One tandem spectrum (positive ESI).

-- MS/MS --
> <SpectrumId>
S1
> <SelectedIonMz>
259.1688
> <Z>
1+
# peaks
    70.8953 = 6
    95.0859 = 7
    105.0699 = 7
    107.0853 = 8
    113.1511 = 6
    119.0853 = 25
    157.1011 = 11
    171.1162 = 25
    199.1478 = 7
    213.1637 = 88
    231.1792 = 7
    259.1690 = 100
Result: Composition C17H23O2+; not identified further. Estimated probability 0.99. Observed at 5.0 min.
Peak formulas, by exact mass: 259.1690 C17H23O2+ precursor | 213.1637 C16H21+ | 199.1478 C15H19+ | 171.1162 C13H15+ | 157.1011 C12H13+ | 119.0853 C9H11+ | 107.0853 C8H11+ | 105.0699 C8H9+ | 95.0859 C7H11+

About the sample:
Species: Mus musculus
Mass spectrometer: Q Exactive
Sample metadata: time: day 48; latitude and longitude as deposited: 40.10 N, 107.25 W; setting: normal light:dark cycle; social defeat: SD; method: C18 reverse phase, positive mode, Q Exactive; material: feces; treatment: vehicle (borate-buffered saline); strain: C57BL/6N
Project: ONR Primary - Stool
